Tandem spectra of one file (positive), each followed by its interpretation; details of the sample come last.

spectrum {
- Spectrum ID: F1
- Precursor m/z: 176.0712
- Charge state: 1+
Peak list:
130.0660: 100 = C9H8N+ (loss of CH2O2)
103.0548: 34 = C8H7+ (loss of C2H3NO2)
55.0545: 28 = C4H7+
91.0548: 21 = C7H7+ (loss of C3H3NO2)
92.0582: 21
43.0181: 19 = C2H3O+
118.0658: 15 = C8H8N+ (loss of C2H2O2)
106.0741: 15
75.0268: 14
44.0498: 14 = C2H6N+
59.0495: 14
105.0705: 13 = C8H9+ (loss of C2HNO2)
70.0656: 13
58.0656: 12
}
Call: C10H10NO2+; most likely C10H9NO2 as [M+H]+. No structure assigned. Estimated probability 0.95. Energy setting: 90.

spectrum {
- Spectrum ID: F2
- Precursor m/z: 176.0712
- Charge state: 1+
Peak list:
130.0660: 100 = C9H8N+ (loss of CH2O2)
55.0546: 65 = C4H7+
91.0548: 60 = C7H7+ (loss of C3H3NO2)
103.0549: 45 = C8H7+ (loss of C2H3NO2)
92.0583: 36
44.0498: 36 = C2H6N+
95.0499: 28 = C6H7O+ (loss of C4H3NO)
43.0181: 28 = C2H3O+
70.0656: 28
132.0816: 28 = C9H10N+ (loss of CO2)
75.0269: 27
55.0183: 25 = C3H3O+
79.0548: 23 = C6H7+ (loss of C4H3NO2)
105.0704: 22 = C8H9+ (loss of C2HNO2)
}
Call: C10H10NO2+; most likely C10H9NO2 as [M+H]+. No structure assigned. Estimated probability 0.77. Energy setting: 90.

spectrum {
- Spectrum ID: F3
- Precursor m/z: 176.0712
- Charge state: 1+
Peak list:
130.0657: 100 = C9H8N+ (loss of CH2O2)
55.0546: 75 = C4H7+
91.0548: 63 = C7H7+ (loss of C3H3NO2)
103.0550: 38 = C8H7+ (loss of C2H3NO2)
92.0583: 36
44.0498: 34 = C2H6N+
42.0342: 32 = C2H4N+
70.0657: 32
58.0655: 30
67.0546: 29 = C5H7+
55.0182: 24 = C3H3O+
132.0817: 24 = C9H10N+ (loss of CO2)
105.0705: 22 = C8H9+ (loss of C2HNO2)
43.0181: 22 = C2H3O+
}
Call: C10H10NO2+; most likely C10H9NO2 as [M+H]+. No structure assigned. Estimated probability 0.77. Energy setting: 90.

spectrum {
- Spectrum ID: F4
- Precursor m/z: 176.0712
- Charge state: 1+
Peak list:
130.0657: 100 = C9H8N+ (loss of CH2O2)
55.0546: 86 = C4H7+
91.0547: 86 = C7H7+ (loss of C3H3NO2)
103.0549: 48 = C8H7+ (loss of C2H3NO2)
43.0181: 46 = C2H3O+
105.0704: 44 = C8H9+ (loss of C2HNO2)
92.0582: 38
79.0548: 35 = C6H7+ (loss of C4H3NO2)
70.0657: 35
132.0816: 32 = C9H10N+ (loss of CO2)
118.0658: 30 = C8H8N+ (loss of C2H2O2)
42.0341: 30 = C2H4N+
67.0546: 30 = C5H7+
75.0267: 29
}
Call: C10H10NO2+; most likely C10H9NO2 as [M+H]+. No structure assigned. Estimated probability 0.78. Energy setting: 90.

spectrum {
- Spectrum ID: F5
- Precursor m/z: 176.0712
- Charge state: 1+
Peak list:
79.0547: 100 = C6H7+ (loss of C4H3NO2)
95.0497: 94 = C6H7O+ (loss of C4H3NO)
106.0657: 93 = C7H8N+ (loss of C3H2O2)
55.0545: 88 = C4H7+
91.0548: 86 = C7H7+ (loss of C3H3NO2)
130.0659: 74 = C9H8N+ (loss of CH2O2)
77.0390: 64 = C6H5+ (loss of C4H5NO2)
105.0455: 63
120.0817: 59 = C8H10N+ (loss of C2O2)
103.0549: 55 = C8H7+ (loss of C2H3NO2)
56.0499: 51 = C3H6N+
92.0581: 48
65.0390: 48 = C5H5+
132.0817: 44 = C9H10N+ (loss of CO2)
}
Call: Ion formula C10H10NO2+; adduct and structure open. Estimated probability 1.00. Energy setting: 90.

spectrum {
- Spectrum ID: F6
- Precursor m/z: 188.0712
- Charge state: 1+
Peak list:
146.0611: 100 = C9H8NO+ (loss of C2H2O)
118.0659: 71 = C8H8N+ (loss of C3H2O2)
144.0818: 47 = C10H10N+ (loss of CO2)
72.0813: 41
100.0763: 39
188.0723: 35 = precursor
160.0769: 24 = C10H10NO+ (loss of CO)
142.0332: 22
69.0340: 19 = C4H5O+
142.1238: 18
84.0450: 17 = C4H6NO+
115.0551: 17 = C9H7+ (loss of C2H3NO2)
146.1055: 16
132.0817: 16 = C9H10N+ (loss of C2O2)
}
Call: Ion formula C11H10NO2+; adduct and structure open. Estimated probability 1.00. Energy setting: 50.

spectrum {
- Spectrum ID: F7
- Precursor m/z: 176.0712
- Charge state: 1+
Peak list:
55.0546: 100 = C4H7+
91.0547: 93 = C7H7+ (loss of C3H3NO2)
79.0548: 73 = C6H7+ (loss of C4H3NO2)
130.0660: 65 = C9H8N+ (loss of CH2O2)
105.0455: 63
105.0705: 55 = C8H9+ (loss of C2HNO2)
44.0498: 50 = C2H6N+
92.0582: 48
118.0662: 48 = C8H8N+ (loss of C2H2O2)
103.0550: 48 = C8H7+ (loss of C2H3NO2)
77.0391: 46 = C6H5+ (loss of C4H5NO2)
70.0657: 46
95.0498: 42 = C6H7O+ (loss of C4H3NO)
106.0739: 41
}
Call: Ion formula C10H10NO2+; adduct and structure open. Estimated probability 0.99. Energy setting: 90.

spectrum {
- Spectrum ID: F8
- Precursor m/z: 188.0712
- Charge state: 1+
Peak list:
146.0610: 100 = C9H8NO+ (loss of C2H2O)
118.0658: 68 = C8H8N+ (loss of C3H2O2)
144.0818: 34 = C10H10N+ (loss of CO2)
72.0812: 29
100.0762: 25
132.0817: 17 = C9H10N+ (loss of C2O2)
160.0769: 17 = C10H10NO+ (loss of CO)
188.0721: 16 = precursor
143.0741: 13 = C10H9N+•
170.0552: 13
146.1055: 13
142.0331: 12
132.0897: 11
84.0814: 10
}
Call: Ion formula C11H10NO2+; adduct and structure open. Estimated probability 1.00. Energy setting: 50.

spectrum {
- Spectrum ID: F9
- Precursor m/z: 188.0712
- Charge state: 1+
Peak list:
146.0611: 100 = C9H8NO+ (loss of C2H2O)
118.0658: 67 = C8H8N+ (loss of C3H2O2)
72.0812: 31
188.0723: 30 = precursor
100.0764: 30
144.0816: 27 = C10H10N+ (loss of CO2)
142.0873: 15
160.0768: 13 = C10H10NO+ (loss of CO)
142.1237: 13
142.0331: 12
142.0657: 12 = C10H8N+ (loss of CH2O2)
146.1057: 12
84.0450: 11 = C4H6NO+
142.1602: 11
}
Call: Ion formula C11H10NO2+; adduct and structure open. Estimated probability 1.00. Energy setting: 50.

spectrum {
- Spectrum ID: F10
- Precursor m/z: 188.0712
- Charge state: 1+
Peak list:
146.0610: 100 = C9H8NO+ (loss of C2H2O)
118.0658: 75 = C8H8N+ (loss of C3H2O2)
144.0817: 42 = C10H10N+ (loss of CO2)
72.0812: 41
188.0723: 35 = precursor
100.0765: 35
132.0816: 20 = C9H10N+ (loss of C2O2)
160.0769: 17 = C10H10NO+ (loss of CO)
146.1056: 17
132.0897: 17
143.0740: 17 = C10H9N+•
170.0553: 16
142.0665: 16 = C10H8N+ (loss of CH2O2)
105.0707: 16 = C8H9+ (loss of C3HNO2)
}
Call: Ion formula C11H10NO2+; adduct and structure open. Estimated probability 1.00. Energy setting: 50.

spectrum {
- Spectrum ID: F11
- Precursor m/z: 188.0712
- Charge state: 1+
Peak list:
146.0609: 100 = C9H8NO+ (loss of C2H2O)
118.0658: 87 = C8H8N+ (loss of C3H2O2)
72.0813: 43
144.0819: 35 = C10H10N+ (loss of CO2)
100.0761: 35
188.0719: 29 = precursor
160.0767: 23 = C10H10NO+ (loss of CO)
142.0691: 20
146.1057: 18
132.0817: 16 = C9H10N+ (loss of C2O2)
170.0621: 14
132.0898: 14
132.0450: 14 = C8H6NO+ (loss of C3H4O)
91.0548: 13 = C7H7+ (loss of C4H3NO2)
}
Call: Ion formula C11H10NO2+; adduct and structure open. Estimated probability 1.00. Energy setting: 50.

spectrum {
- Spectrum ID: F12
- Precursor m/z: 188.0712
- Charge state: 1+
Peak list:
146.0609: 100 = C9H8NO+ (loss of C2H2O)
118.0658: 64 = C8H8N+ (loss of C3H2O2)
144.0816: 45 = C10H10N+ (loss of CO2)
72.0812: 38
188.0724: 32 = precursor
100.0764: 29
143.0739: 18 = C10H9N+•
146.1056: 17
84.0450: 15 = C4H6NO+
117.0706: 14 = C9H9+ (loss of C2HNO2)
160.0769: 14 = C10H10NO+ (loss of CO)
132.0815: 14 = C9H10N+ (loss of C2O2)
132.0896: 13
67.0547: 12 = C5H7+
}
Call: Ion formula C11H10NO2+; adduct and structure open. Estimated probability 1.00. Energy setting: 50.

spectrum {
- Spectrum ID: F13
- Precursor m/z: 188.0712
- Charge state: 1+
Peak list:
146.0610: 100 = C9H8NO+ (loss of C2H2O)
118.0658: 72 = C8H8N+ (loss of C3H2O2)
72.0812: 39
144.0818: 33 = C10H10N+ (loss of CO2)
188.0722: 32 = precursor
100.0762: 30
160.0767: 19 = C10H10NO+ (loss of CO)
146.1055: 16
132.0816: 16 = C9H10N+ (loss of C2O2)
142.0692: 16
142.1233: 12
170.0622: 11
132.0454: 11 = C8H6NO+ (loss of C3H4O)
91.0546: 11 = C7H7+ (loss of C4H3NO2)
}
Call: Ion formula C11H10NO2+; adduct and structure open. Estimated probability 1.00. Energy setting: 50.

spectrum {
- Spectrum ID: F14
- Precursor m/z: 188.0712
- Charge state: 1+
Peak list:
146.0610: 100 = C9H8NO+ (loss of C2H2O)
118.0659: 72 = C8H8N+ (loss of C3H2O2)
144.0818: 41 = C10H10N+ (loss of CO2)
72.0812: 38
100.0763: 33
188.0715: 32 = precursor
160.0768: 22 = C10H10NO+ (loss of CO)
170.0614: 20 = C11H8NO+ (loss of H2O)
143.0738: 19 = C10H9N+•
132.0901: 17
145.1022: 13
142.1236: 13
146.1053: 12
117.0706: 12 = C9H9+ (loss of C2HNO2)
}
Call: Ion formula C11H10NO2+; adduct and structure open. Estimated probability 1.00. Energy setting: 50.

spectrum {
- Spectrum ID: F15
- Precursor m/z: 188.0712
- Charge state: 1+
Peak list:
146.0609: 100 = C9H8NO+ (loss of C2H2O)
118.0658: 75 = C8H8N+ (loss of C3H2O2)
72.0812: 37
144.0816: 36 = C10H10N+ (loss of CO2)
100.0763: 28
188.0719: 23 = precursor
170.0613: 19 = C11H8NO+ (loss of H2O)
146.1055: 16
160.0769: 13 = C10H10NO+ (loss of CO)
117.0708: 13 = C9H9+ (loss of C2HNO2)
132.0817: 12 = C9H10N+ (loss of C2O2)
132.0896: 12
143.0737: 12 = C10H9N+•
142.0873: 10
}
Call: Ion formula C11H10NO2+; adduct and structure open. Estimated probability 1.00. Energy setting: 50.

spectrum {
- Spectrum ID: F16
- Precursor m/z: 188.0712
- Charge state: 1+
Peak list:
146.0609: 100 = C9H8NO+ (loss of C2H2O)
118.0658: 72 = C8H8N+ (loss of C3H2O2)
144.0819: 32 = C10H10N+ (loss of CO2)
188.0721: 31 = precursor
72.0812: 30
100.0764: 29
160.0766: 25 = C10H10NO+ (loss of CO)
146.1056: 16
143.0739: 15 = C10H9N+•
132.0817: 14 = C9H10N+ (loss of C2O2)
142.1234: 13
117.0708: 13 = C9H9+ (loss of C2HNO2)
91.0548: 12 = C7H7+ (loss of C4H3NO2)
84.0814: 12
}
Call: Ion formula C11H10NO2+; adduct and structure open. Estimated probability 1.00. Energy setting: 50.

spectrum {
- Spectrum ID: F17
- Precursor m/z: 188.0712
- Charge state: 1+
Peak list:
146.0609: 100 = C9H8NO+ (loss of C2H2O)
118.0658: 64 = C8H8N+ (loss of C3H2O2)
72.0812: 48
188.0716: 39 = precursor
91.0548: 25 = C7H7+ (loss of C4H3NO2)
160.0766: 23 = C10H10NO+ (loss of CO)
144.0816: 23 = C10H10N+ (loss of CO2)
100.0763: 22
142.1234: 22
146.1051: 22
142.0696: 20
132.0897: 17
146.0976: 15
132.0817: 15 = C9H10N+ (loss of C2O2)
}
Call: Ion formula C11H10NO2+; adduct and structure open. Estimated probability 1.00. Energy setting: 50.

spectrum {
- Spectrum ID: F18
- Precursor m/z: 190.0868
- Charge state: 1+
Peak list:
145.0657: 100 = C10H9O+ (loss of CH3NO)
114.0209: 41
132.0815: 27 = C9H10N+ (loss of C2H2O2)
190.0875: 26 = precursor
113.0174: 24
144.0816: 24 = C10H10N+ (loss of CH2O2)
117.0706: 18 = C9H9+ (loss of C2H3NO2)
91.0547: 17 = C7H7+ (loss of C4H5NO2)
106.0737: 13
105.0705: 11 = C8H9+ (loss of C3H3NO2)
67.0546: 11 = C5H7+
130.0655: 10 = C9H8N+ (loss of C2H4O2)
43.9391: 10
79.0539: 10 = C6H7+
}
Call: Ion formula C11H12NO2+; adduct and structure open. Estimated probability 1.00. Energy setting: 60.

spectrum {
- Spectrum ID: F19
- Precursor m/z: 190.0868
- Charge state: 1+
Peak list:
145.0656: 100 = C10H9O+ (loss of CH3NO)
114.0210: 38
113.0176: 24
130.0660: 23 = C9H8N+ (loss of C2H4O2)
144.0816: 21 = C10H10N+ (loss of CH2O2)
132.0818: 20 = C9H10N+ (loss of C2H2O2)
91.0550: 17 = C7H7+ (loss of C4H5NO2)
162.0928: 15 = C10H12NO+ (loss of CO)
190.0876: 14 = precursor
117.0704: 13 = C9H9+ (loss of C2H3NO2)
106.0740: 13
70.0656: 12 = C4H8N+
156.0439: 11
57.0337: 11 = C3H5O+
}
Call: Ion formula C11H12NO2+; adduct and structure open. Estimated probability 1.00. Energy setting: 60.

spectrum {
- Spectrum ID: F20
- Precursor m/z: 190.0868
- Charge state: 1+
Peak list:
145.0657: 100 = C10H9O+ (loss of CH3NO)
114.0210: 57
190.0877: 32 = precursor
105.0705: 30 = C8H9+ (loss of C3H3NO2)
113.0175: 30
106.0739: 27
146.0610: 26 = C9H8NO+ (loss of C2H4O)
120.0897: 26
144.0821: 21 = C10H10N+ (loss of CH2O2)
55.0546: 21 = C4H7+
117.0707: 20 = C9H9+ (loss of C2H3NO2)
91.0545: 19 = C7H7+ (loss of C4H5NO2)
116.0504: 18 = C8H6N+ (loss of C3H6O2)
130.0661: 16 = C9H8N+ (loss of C2H4O2)
}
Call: Ion formula C11H12NO2+; adduct and structure open. Estimated probability 0.99. Energy setting: 60.

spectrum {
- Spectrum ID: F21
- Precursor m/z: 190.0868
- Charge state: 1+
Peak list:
145.0658: 100 = C10H9O+ (loss of CH3NO)
114.0209: 43
106.0741: 26
91.0549: 25 = C7H7+ (loss of C4H5NO2)
113.0176: 24
120.0815: 24 = C8H10N+ (loss of C3H2O2)
120.0896: 23
92.0582: 20
105.0705: 19 = C8H9+ (loss of C3H3NO2)
55.0546: 18 = C4H7+
130.0660: 18 = C9H8N+ (loss of C2H4O2)
162.0925: 17 = C10H12NO+ (loss of CO)
146.0610: 17 = C9H8NO+ (loss of C2H4O)
43.0181: 16 = C2H3O+
}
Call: Ion formula C11H12NO2+; adduct and structure open. Estimated probability 0.99. Energy setting: 60.

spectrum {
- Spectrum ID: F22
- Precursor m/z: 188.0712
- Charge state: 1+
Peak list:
146.0609: 100 = C9H8NO+ (loss of C2H2O)
118.0658: 86 = C8H8N+ (loss of C3H2O2)
144.0818: 33 = C10H10N+ (loss of CO2)
72.0812: 29
188.0720: 26 = precursor
170.0616: 21 = C11H8NO+ (loss of H2O)
160.0766: 21 = C10H10NO+ (loss of CO)
100.0763: 19
143.0738: 19 = C10H9N+•
132.0817: 18 = C9H10N+ (loss of C2O2)
146.1056: 16
132.0898: 15
132.0455: 13 = C8H6NO+ (loss of C3H4O)
160.1212: 10
}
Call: Ion formula C11H10NO2+; adduct and structure open. Estimated probability 1.00. Energy setting: 50.

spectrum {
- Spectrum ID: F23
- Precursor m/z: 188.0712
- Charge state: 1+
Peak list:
146.0610: 100 = C9H8NO+ (loss of C2H2O)
118.0658: 71 = C8H8N+ (loss of C3H2O2)
188.0720: 29 = precursor
144.0818: 28 = C10H10N+ (loss of CO2)
72.0812: 26
100.0762: 26
146.1053: 24
160.0768: 17 = C10H10NO+ (loss of CO)
170.0609: 15 = C11H8NO+ (loss of H2O)
142.0693: 13
142.1237: 11
117.0706: 10 = C9H9+ (loss of C2HNO2)
143.0739: 10 = C10H9N+•
70.0656: 10
}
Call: Ion formula C11H10NO2+; adduct and structure open. Estimated probability 1.00. Energy setting: 50.

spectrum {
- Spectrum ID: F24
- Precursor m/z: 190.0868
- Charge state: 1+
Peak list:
145.0658: 100 = C10H9O+ (loss of CH3NO)
146.0608: 84 = C9H8NO+ (loss of C2H4O)
128.0502: 49 = C9H6N+ (loss of C2H6O2)
114.0209: 44
144.0817: 38 = C10H10N+ (loss of CH2O2)
113.0172: 36
91.0548: 36 = C7H7+ (loss of C4H5NO2)
105.0706: 34 = C8H9+ (loss of C3H3NO2)
55.0546: 30 = C4H7+
117.0707: 28 = C9H9+ (loss of C2H3NO2)
120.0896: 28
116.0502: 26 = C8H6N+ (loss of C3H6O2)
130.0659: 22 = C9H8N+ (loss of C2H4O2)
67.0547: 20 = C5H7+
}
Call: C11H12NO2+; most likely C11H11NO2 as [M+H]+. No structure assigned. Estimated probability 0.76. Energy setting: 60.

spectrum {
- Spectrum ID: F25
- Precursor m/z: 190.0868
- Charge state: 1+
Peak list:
145.0657: 100 = C10H9O+ (loss of CH3NO)
130.0661: 98 = C9H8N+ (loss of C2H4O2)
146.0611: 55 = C9H8NO+ (loss of C2H4O)
91.0548: 40 = C7H7+ (loss of C4H5NO2)
114.0209: 39
144.0819: 29 = C10H10N+ (loss of CH2O2)
117.0707: 27 = C9H9+ (loss of C2H3NO2)
55.0182: 25 = C3H3O+
113.0175: 24
128.0503: 24 = C9H6N+ (loss of C2H6O2)
105.0706: 23 = C8H9+ (loss of C3H3NO2)
120.0897: 20
190.0874: 20 = precursor
106.0739: 19
}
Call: C11H12NO2+; most likely C11H11NO2 as [M+H]+. No structure assigned. Estimated probability 0.76. Energy setting: 60.

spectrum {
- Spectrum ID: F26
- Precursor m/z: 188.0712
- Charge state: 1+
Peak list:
146.0610: 100 = C9H8NO+ (loss of C2H2O)
118.0659: 80 = C8H8N+ (loss of C3H2O2)
72.0813: 58
144.0820: 45 = C10H10N+ (loss of CO2)
146.1053: 39
188.0718: 38 = precursor
100.0764: 34
160.0768: 33 = C10H10NO+ (loss of CO)
132.0819: 31 = C9H10N+ (loss of C2O2)
142.0692: 29
84.0450: 23 = C4H6NO+
170.0615: 23 = C11H8NO+ (loss of H2O)
132.0897: 21
142.1239: 20
}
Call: Ion formula C11H10NO2+; adduct and structure open. Estimated probability 1.00. Energy setting: 50.

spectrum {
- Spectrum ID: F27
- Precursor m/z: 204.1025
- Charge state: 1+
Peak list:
84.0448: 100 = C4H6NO+
104.0627: 70 = C8H8+•
144.0819: 44 = C10H10N+ (loss of C2H4O2)
91.0547: 43 = C7H7+
105.0705: 32 = C8H9+ (loss of C4H5NO2)
67.0546: 31 = C5H7+
55.0545: 31 = C4H7+
106.0740: 29
103.0548: 27 = C8H7+
130.0659: 25 = C9H8N+ (loss of C3H6O2)
68.0498: 21 = C4H6N+
96.0450: 21 = C5H6NO+
79.0547: 20 = C6H7+
56.0498: 18 = C3H6N+
}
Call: Ion formula C12H14NO2+; adduct and structure open. Estimated probability 0.99. Energy setting: 80.

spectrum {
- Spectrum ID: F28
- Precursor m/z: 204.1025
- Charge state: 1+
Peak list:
84.0449: 100 = C4H6NO+
104.0628: 73 = C8H8+•
91.0547: 58 = C7H7+
105.0705: 32 = C8H9+ (loss of C4H5NO2)
106.0740: 32
68.0500: 32 = C4H6N+
144.0817: 31 = C10H10N+ (loss of C2H4O2)
81.0704: 27 = C6H9+
130.0661: 23 = C9H8N+ (loss of C3H6O2)
92.0583: 22
55.0546: 22 = C4H7+
79.0547: 22 = C6H7+
119.0863: 21 = C9H11+ (loss of C3H3NO2)
56.0498: 20 = C3H6N+
}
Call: Ion formula C12H14NO2+; adduct and structure open. Estimated probability 0.99. Energy setting: 80.

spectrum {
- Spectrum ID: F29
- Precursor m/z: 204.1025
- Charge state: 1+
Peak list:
84.0449: 100 = C4H6NO+
104.0627: 65 = C8H8+•
91.0548: 48 = C7H7+
105.0705: 43 = C8H9+ (loss of C4H5NO2)
130.0660: 39 = C9H8N+ (loss of C3H6O2)
106.0740: 39
103.0550: 37 = C8H7+
55.0546: 37 = C4H7+
144.0817: 35 = C10H10N+ (loss of C2H4O2)
92.0582: 33
82.0738: 24
96.0451: 23 = C5H6NO+
67.0547: 21 = C5H7+
80.0500: 19 = C5H6N+
}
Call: Ion formula C12H14NO2+; adduct and structure open. Estimated probability 0.99. Energy setting: 80.

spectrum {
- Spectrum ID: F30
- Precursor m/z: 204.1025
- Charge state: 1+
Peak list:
84.0448: 100 = C4H6NO+
104.0627: 84 = C8H8+•
105.0705: 53 = C8H9+ (loss of C4H5NO2)
91.0548: 51 = C7H7+
106.0739: 41
67.0547: 35 = C5H7+
55.0546: 35 = C4H7+
96.0450: 29 = C5H6NO+
144.0817: 27 = C10H10N+ (loss of C2H4O2)
70.0656: 25 = C4H8N+
56.0499: 24 = C3H6N+
92.0583: 23
68.0500: 22 = C4H6N+
81.0703: 20 = C6H9+
}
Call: Ion formula C12H14NO2+; adduct and structure open. Estimated probability 0.99. Energy setting: 80.

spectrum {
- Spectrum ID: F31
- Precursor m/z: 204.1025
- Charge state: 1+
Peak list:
84.0448: 100 = C4H6NO+
104.0626: 76 = C8H8+•
91.0547: 57 = C7H7+
92.0582: 36
106.0740: 35
144.0817: 34 = C10H10N+ (loss of C2H4O2)
105.0705: 30 = C8H9+ (loss of C4H5NO2)
67.0548: 27 = C5H7+
55.0546: 27 = C4H7+
70.0656: 25 = C4H8N+
68.0499: 24 = C4H6N+
129.0662: 24
96.0449: 21 = C5H6NO+
118.0660: 21 = C8H8N+ (loss of C4H6O2)
}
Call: Ion formula C12H14NO2+; adduct and structure open. Estimated probability 0.99. Energy setting: 80.

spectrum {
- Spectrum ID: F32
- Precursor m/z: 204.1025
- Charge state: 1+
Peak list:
84.0448: 100 = C4H6NO+
104.0626: 91 = C8H8+•
91.0548: 54 = C7H7+
105.0706: 42 = C8H9+ (loss of C4H5NO2)
68.0499: 38 = C4H6N+
79.0547: 28 = C6H7+
55.0545: 28 = C4H7+
67.0547: 27 = C5H7+
55.0182: 25 = C3H3O+
92.0581: 25
144.0822: 23 = C10H10N+ (loss of C2H4O2)
81.0704: 21 = C6H9+
120.0895: 21
106.0738: 21
}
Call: Ion formula C12H14NO2+; adduct and structure open. Estimated probability 0.99. Energy setting: 80.

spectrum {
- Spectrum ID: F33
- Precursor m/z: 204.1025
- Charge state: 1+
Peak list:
84.0449: 100 = C4H6NO+
104.0628: 78 = C8H8+•
91.0548: 67 = C7H7+
55.0545: 61 = C4H7+
92.0581: 50
106.0739: 44
144.0817: 41 = C10H10N+ (loss of C2H4O2)
103.0549: 33 = C8H7+
68.0499: 33 = C4H6N+
67.0547: 31 = C5H7+
79.0548: 30 = C6H7+
120.0897: 29
70.0655: 27 = C4H8N+
105.0704: 27 = C8H9+ (loss of C4H5NO2)
}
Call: Ion formula C12H14NO2+; adduct and structure open. Estimated probability 0.99. Energy setting: 80.

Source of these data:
Mass spectrometer: Thermo Orbitrap Exploris 480
Preparation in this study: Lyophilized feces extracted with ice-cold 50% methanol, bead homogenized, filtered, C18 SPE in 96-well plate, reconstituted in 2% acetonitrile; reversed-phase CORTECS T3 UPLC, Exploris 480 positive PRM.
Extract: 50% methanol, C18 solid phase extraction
Material: feces
Clinical group: ME/CFS patient
Run details: condition: MECFS; chromatography: Reversed phase; CORTECS UPLC T3 (50 x 2.1mm, 1.6um)
Data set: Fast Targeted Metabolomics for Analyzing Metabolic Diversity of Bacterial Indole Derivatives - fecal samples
